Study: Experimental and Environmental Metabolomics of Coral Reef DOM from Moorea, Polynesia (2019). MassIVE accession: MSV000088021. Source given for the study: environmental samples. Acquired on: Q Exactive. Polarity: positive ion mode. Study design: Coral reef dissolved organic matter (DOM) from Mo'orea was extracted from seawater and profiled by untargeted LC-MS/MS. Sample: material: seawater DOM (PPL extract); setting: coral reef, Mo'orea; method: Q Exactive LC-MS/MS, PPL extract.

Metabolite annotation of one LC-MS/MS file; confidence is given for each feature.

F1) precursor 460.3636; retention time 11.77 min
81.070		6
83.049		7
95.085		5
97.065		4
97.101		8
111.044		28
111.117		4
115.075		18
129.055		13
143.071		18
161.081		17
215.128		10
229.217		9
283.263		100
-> Ion C25H50NO6+, likely [M+NH4]+ of C25H46O6; structure open. Likely class: Fatty Acyls. Estimated probability 0.99.
Assigned peaks: 81.070: C6H9+; 83.049: C5H7O+; 95.085: C7H11+; 97.065: C6H9O+; 97.101: C7H13+; 111.044: C6H7O2+; 111.117: C8H15+; 115.075: C6H11O2+; 143.071: C7H11O3+; 161.081: C7H13O4+; 215.128: C11H19O4+; 229.217: C14H29O2+; 283.263: C18H35O2+

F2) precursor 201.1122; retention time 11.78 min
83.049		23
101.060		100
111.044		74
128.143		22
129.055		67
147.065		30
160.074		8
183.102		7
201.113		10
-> The ion is C10H17O4+. Possibly formed in the source. Estimated probability 1.00.
Assigned peaks: 83.049: C5H7O+; 101.060: C5H9O2+; 111.044: C6H7O2+; 183.102: C10H15O3+; 201.113: C10H17O4+ precursor

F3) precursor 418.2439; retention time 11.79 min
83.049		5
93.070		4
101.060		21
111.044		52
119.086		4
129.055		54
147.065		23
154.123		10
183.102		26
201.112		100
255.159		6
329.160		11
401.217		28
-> The ion is C20H36NO8+. Estimated probability 1.00.
Assigned peaks: 83.049: C5H7O+; 93.070: C7H9+; 101.060: C5H9O2+; 111.044: C6H7O2+; 119.086: C9H11+; 154.123: C9H16NO+; 183.102: C10H15O3+; 201.112: C10H17O4+; 255.159: C14H23O4+; 329.160: C16H25O7+; 401.217: C20H33O8+

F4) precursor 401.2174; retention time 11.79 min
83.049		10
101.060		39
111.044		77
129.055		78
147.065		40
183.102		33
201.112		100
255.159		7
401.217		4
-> The ion is C20H33O8+. Likely class: Carboxylic acids and derivatives. Estimated probability 1.00.
Assigned peaks: 83.049: C5H7O+; 101.060: C5H9O2+; 111.044: C6H7O2+; 183.102: C10H15O3+; 201.112: C10H17O4+; 255.159: C14H23O4+; 401.217: C20H33O8+ precursor

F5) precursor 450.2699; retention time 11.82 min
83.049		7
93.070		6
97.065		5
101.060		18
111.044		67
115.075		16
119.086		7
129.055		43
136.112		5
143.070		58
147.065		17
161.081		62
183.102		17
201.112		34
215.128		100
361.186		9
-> Ion C21H40NO9+, likely [M+NH4]+ of C21H36O9; structure open. Estimated probability 0.98.
Assigned peaks: 83.049: C5H7O+; 93.070: C7H9+; 97.065: C6H9O+; 101.060: C5H9O2+; 111.044: C6H7O2+; 115.075: C6H11O2+; 119.086: C9H11+; 143.070: C7H11O3+; 161.081: C7H13O4+; 183.102: C10H15O3+; 201.112: C10H17O4+; 215.128: C11H19O4+; 361.186: C17H29O8+

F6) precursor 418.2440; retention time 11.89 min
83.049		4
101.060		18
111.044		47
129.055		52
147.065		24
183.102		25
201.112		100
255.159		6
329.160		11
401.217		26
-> Tentative: (AA-BD)2 cylic (C20H32O8, [M+NH4]+), O=C1CCCCC(=O)OCCCCOC(=O)CCCCC(=O)OCCCCO1, or a close isomer.
Assigned peaks: 83.049: C5H7O+; 101.060: C5H9O2+; 111.044: C6H7O2+; 183.102: C10H15O3+; 201.112: C10H17O4+; 255.159: C14H23O4+; 401.217: C20H33O8+

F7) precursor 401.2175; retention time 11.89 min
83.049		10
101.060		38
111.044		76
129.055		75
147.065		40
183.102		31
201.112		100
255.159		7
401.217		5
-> The ion is C20H33O8+. Estimated probability 1.00.
Assigned peaks: 83.049: C5H7O+; 101.060: C5H9O2+; 111.044: C6H7O2+; 183.102: C10H15O3+; 201.112: C10H17O4+; 255.159: C14H23O4+; 401.217: C20H33O8+ precursor

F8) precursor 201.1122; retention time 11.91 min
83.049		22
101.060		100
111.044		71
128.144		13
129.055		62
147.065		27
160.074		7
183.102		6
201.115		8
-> The ion is C10H17O4+. Estimated probability 1.00.
Assigned peaks: 83.049: C5H7O+; 101.060: C5H9O2+; 111.044: C6H7O2+; 183.102: C10H15O3+

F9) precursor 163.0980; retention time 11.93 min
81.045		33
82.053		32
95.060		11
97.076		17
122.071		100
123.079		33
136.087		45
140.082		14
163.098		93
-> The ion is C8H11N4+. Estimated probability 1.00.
Assigned peaks: 81.045: C4H5N2+; 95.060: C5H7N2+; 97.076: C5H9N2+; 122.071: C6H8N3+; 123.079: C6H9N3+•; 136.087: C7H10N3+; 163.098: C8H11N4+ precursor

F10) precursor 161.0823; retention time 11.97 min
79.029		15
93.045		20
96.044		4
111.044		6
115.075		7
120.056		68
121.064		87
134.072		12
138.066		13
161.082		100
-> The ion is C8H9N4+. Estimated probability 1.00.
Assigned peaks: 79.029: C4H3N2+; 93.045: C5H5N2+; 120.056: C6H6N3+; 121.064: C6H7N3+•; 134.072: C7H8N3+; 161.082: C8H9N4+ precursor

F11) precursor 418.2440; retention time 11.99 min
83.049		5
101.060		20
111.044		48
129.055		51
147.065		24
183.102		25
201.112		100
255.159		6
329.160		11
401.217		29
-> Level 3: C20H32O8 | [M+NH4]+ | (AA-BD)2 cylic or isomer | O=C1CCCCC(=O)OCCCCOC(=O)CCCCC(=O)OCCCCO1.
Assigned peaks: 83.049: C5H7O+; 101.060: C5H9O2+; 111.044: C6H7O2+; 183.102: C10H15O3+; 201.112: C10H17O4+; 255.159: C14H23O4+; 401.217: C20H33O8+

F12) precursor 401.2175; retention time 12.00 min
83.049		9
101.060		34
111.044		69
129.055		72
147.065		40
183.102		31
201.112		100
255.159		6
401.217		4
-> The ion is C20H33O8+. Likely class: Carboxylic acids and derivatives. Possibly formed in the source. Estimated probability 1.00.
Assigned peaks: 83.049: C5H7O+; 101.060: C5H9O2+; 111.044: C6H7O2+; 183.102: C10H15O3+; 201.112: C10H17O4+; 255.159: C14H23O4+; 401.217: C20H33O8+ precursor

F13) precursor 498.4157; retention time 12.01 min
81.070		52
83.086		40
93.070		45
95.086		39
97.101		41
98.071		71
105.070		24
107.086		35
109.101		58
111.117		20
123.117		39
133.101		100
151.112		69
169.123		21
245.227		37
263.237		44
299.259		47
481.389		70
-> Ion C29H56NO5+, likely [M+NH4]+ of C29H52O5; structure open. Estimated probability 0.98.
Assigned peaks: 81.070: C6H9+; 83.086: C6H11+; 93.070: C7H9+; 95.086: C7H11+; 97.101: C7H13+; 105.070: C8H9+; 107.086: C8H11+; 109.101: C8H13+; 111.117: C8H15+; 123.117: C9H15+; 133.101: C10H13+; 151.112: C10H15O+; 169.123: C10H17O2+; 245.227: C18H29+; 263.237: C18H31O+; 299.259: C18H35O3+; 481.389: C29H53O5+

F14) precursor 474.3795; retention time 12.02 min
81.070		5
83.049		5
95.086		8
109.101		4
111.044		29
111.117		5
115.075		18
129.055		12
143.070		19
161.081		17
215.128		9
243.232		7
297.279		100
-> Ion C26H52NO6+, likely [M+NH4]+ of C26H48O6; structure open. Likely class: Fatty Acyls. Estimated probability 0.99.
Assigned peaks: 81.070: C6H9+; 83.049: C5H7O+; 95.086: C7H11+; 109.101: C8H13+; 111.044: C6H7O2+; 111.117: C8H15+; 115.075: C6H11O2+; 143.070: C7H11O3+; 161.081: C7H13O4+; 215.128: C11H19O4+; 243.232: C15H31O2+; 297.279: C19H37O2+

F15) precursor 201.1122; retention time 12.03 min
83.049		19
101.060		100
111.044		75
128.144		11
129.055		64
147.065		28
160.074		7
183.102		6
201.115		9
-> The ion is C10H17O4+. Estimated probability 1.00.
Assigned peaks: 83.049: C5H7O+; 101.060: C5H9O2+; 111.044: C6H7O2+; 183.102: C10H15O3+; 201.115: C10H17O4+ precursor

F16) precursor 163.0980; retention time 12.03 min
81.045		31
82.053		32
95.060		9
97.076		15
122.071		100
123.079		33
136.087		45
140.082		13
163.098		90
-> The ion is C8H11N4+. Estimated probability 1.00.
Assigned peaks: 81.045: C4H5N2+; 95.060: C5H7N2+; 97.076: C5H9N2+; 122.071: C6H8N3+; 123.079: C6H9N3+•; 136.087: C7H10N3+; 163.098: C8H11N4+ precursor

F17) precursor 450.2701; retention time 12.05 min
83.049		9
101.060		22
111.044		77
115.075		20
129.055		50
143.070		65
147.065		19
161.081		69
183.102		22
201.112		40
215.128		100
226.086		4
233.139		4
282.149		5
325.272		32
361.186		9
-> Ion C21H40NO9+, likely [M+NH4]+ of C21H36O9; structure open. Estimated probability 0.98.
Assigned peaks: 83.049: C5H7O+; 101.060: C5H9O2+; 111.044: C6H7O2+; 115.075: C6H11O2+; 143.070: C7H11O3+; 161.081: C7H13O4+; 183.102: C10H15O3+; 201.112: C10H17O4+; 215.128: C11H19O4+; 226.086: C14H12NO2+; 233.139: C11H21O5+; 361.186: C17H29O8+

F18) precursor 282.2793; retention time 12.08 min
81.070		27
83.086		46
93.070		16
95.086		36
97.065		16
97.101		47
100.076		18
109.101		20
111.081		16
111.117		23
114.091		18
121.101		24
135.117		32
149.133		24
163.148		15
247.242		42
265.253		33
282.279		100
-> The ion is C18H36NO+. Estimated probability 1.00.
Assigned peaks: 81.070: C6H9+; 83.086: C6H11+; 93.070: C7H9+; 95.086: C7H11+; 97.065: C6H9O+; 97.101: C7H13+; 100.076: C5H10NO+; 109.101: C8H13+; 111.081: C7H11O+; 111.117: C8H15+; 114.091: C6H12NO+; 121.101: C9H13+; 135.117: C10H15+; 149.133: C11H17+; 247.242: C18H31+; 265.253: C18H33O+; 282.279: C18H36NO+ precursor

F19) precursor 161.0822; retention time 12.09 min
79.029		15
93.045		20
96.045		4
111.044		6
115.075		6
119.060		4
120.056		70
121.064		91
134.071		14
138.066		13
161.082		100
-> The ion is C8H9N4+. Estimated probability 1.00.
Assigned peaks: 79.029: C4H3N2+; 93.045: C5H5N2+; 119.060: C7H7N2+; 120.056: C6H6N3+; 121.064: C6H7N3+•; 134.071: C7H8N3+; 161.082: C8H9N4+ precursor

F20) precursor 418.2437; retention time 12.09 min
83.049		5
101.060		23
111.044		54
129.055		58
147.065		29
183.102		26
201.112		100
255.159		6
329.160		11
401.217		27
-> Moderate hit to (AA-BD)2 cylic, O=C1CCCCC(=O)OCCCCOC(=O)CCCCC(=O)OCCCCO1; C20H32O8 as [M+NH4]+. The formula is firmer than the structure.
Assigned peaks: 83.049: C5H7O+; 101.060: C5H9O2+; 111.044: C6H7O2+; 183.102: C10H15O3+; 201.112: C10H17O4+; 255.159: C14H23O4+; 401.217: C20H33O8+

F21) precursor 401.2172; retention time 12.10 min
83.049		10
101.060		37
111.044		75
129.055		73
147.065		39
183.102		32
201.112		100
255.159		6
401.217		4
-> The ion is C20H33O8+. Likely class: Carboxylic acids and derivatives. Estimated probability 1.00.
Assigned peaks: 83.049: C5H7O+; 101.060: C5H9O2+; 111.044: C6H7O2+; 183.102: C10H15O3+; 201.112: C10H17O4+; 255.159: C14H23O4+; 401.217: C20H33O8+ precursor

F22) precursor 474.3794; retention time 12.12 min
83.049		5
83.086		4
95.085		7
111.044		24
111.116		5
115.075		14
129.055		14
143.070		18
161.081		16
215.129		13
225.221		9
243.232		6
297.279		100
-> The ion is C26H52NO6+. Likely class: Fatty Acyls. Estimated probability 0.99.
Assigned peaks: 83.049: C5H7O+; 83.086: C6H11+; 95.085: C7H11+; 111.044: C6H7O2+; 111.116: C8H15+; 115.075: C6H11O2+; 143.070: C7H11O3+; 161.081: C7H13O4+; 215.129: C11H19O4+; 225.221: C15H29O+; 243.232: C15H31O2+; 297.279: C19H37O2+

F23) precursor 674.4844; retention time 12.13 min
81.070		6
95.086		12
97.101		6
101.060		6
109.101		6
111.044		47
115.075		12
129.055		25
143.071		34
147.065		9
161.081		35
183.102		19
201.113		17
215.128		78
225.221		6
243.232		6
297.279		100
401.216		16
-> Ion C36H68NO10+, likely [M+NH4]+ of C36H64O10; structure open. Estimated probability 0.99.
Assigned peaks: 81.070: C6H9+; 95.086: C7H11+; 97.101: C7H13+; 101.060: C5H9O2+; 109.101: C8H13+; 111.044: C6H7O2+; 115.075: C6H11O2+; 143.071: C7H11O3+; 161.081: C7H13O4+; 183.102: C10H15O3+; 201.113: C10H17O4+; 215.128: C11H19O4+; 225.221: C15H29O+; 243.232: C15H31O2+; 297.279: C19H37O2+; 401.216: C20H33O8+

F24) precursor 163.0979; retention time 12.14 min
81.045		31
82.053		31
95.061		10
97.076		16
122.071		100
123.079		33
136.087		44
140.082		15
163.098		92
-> The ion is C8H11N4+. Estimated probability 1.00.
Assigned peaks: 81.045: C4H5N2+; 95.061: C5H7N2+; 97.076: C5H9N2+; 122.071: C6H8N3+; 123.079: C6H9N3+•; 136.087: C7H10N3+; 163.098: C8H11N4+ precursor

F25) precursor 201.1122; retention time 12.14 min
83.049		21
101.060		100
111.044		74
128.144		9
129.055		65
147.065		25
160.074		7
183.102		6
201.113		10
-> The ion is C10H17O4+. Possibly formed in the source. Estimated probability 1.00.
Assigned peaks: 83.049: C5H7O+; 101.060: C5H9O2+; 111.044: C6H7O2+; 183.102: C10H15O3+; 201.113: C10H17O4+ precursor

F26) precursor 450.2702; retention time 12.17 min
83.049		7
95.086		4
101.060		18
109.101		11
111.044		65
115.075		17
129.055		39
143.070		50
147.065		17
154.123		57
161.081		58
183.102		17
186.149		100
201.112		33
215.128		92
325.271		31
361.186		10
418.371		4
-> The ion is C21H40NO9+. Estimated probability 1.00.
Assigned peaks: 83.049: C5H7O+; 95.086: C7H11+; 101.060: C5H9O2+; 109.101: C8H13+; 111.044: C6H7O2+; 115.075: C6H11O2+; 143.070: C7H11O3+; 154.123: C9H16NO+; 161.081: C7H13O4+; 183.102: C10H15O3+; 186.149: C10H20NO2+; 201.112: C10H17O4+; 215.128: C11H19O4+; 361.186: C17H29O8+

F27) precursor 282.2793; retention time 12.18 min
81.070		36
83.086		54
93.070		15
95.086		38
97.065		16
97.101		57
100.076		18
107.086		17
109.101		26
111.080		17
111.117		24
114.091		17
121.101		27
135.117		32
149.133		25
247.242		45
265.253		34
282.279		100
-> The ion is C18H36NO+. Likely class: Fatty Acyls. Estimated probability 1.00.
Assigned peaks: 81.070: C6H9+; 83.086: C6H11+; 93.070: C7H9+; 95.086: C7H11+; 97.065: C6H9O+; 97.101: C7H13+; 100.076: C5H10NO+; 107.086: C8H11+; 109.101: C8H13+; 111.080: C7H11O+; 111.117: C8H15+; 114.091: C6H12NO+; 121.101: C9H13+; 135.117: C10H15+; 149.133: C11H17+; 247.242: C18H31+; 265.253: C18H33O+; 282.279: C18H36NO+ precursor

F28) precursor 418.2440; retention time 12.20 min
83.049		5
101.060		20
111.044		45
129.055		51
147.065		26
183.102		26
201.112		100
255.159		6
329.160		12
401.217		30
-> C20H32O8, [M+NH4]+: (AA-BD)2 cylic or an isomer (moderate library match). O=C1CCCCC(=O)OCCCCOC(=O)CCCCC(=O)OCCCCO1.
Assigned peaks: 83.049: C5H7O+; 101.060: C5H9O2+; 111.044: C6H7O2+; 183.102: C10H15O3+; 201.112: C10H17O4+; 255.159: C14H23O4+; 401.217: C20H33O8+

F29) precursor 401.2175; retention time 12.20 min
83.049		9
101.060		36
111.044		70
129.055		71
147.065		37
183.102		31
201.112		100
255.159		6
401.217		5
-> The ion is C20H33O8+. Likely class: Carboxylic acids and derivatives. Estimated probability 1.00.
Assigned peaks: 83.049: C5H7O+; 101.060: C5H9O2+; 111.044: C6H7O2+; 183.102: C10H15O3+; 201.112: C10H17O4+; 255.159: C14H23O4+; 401.217: C20H33O8+ precursor
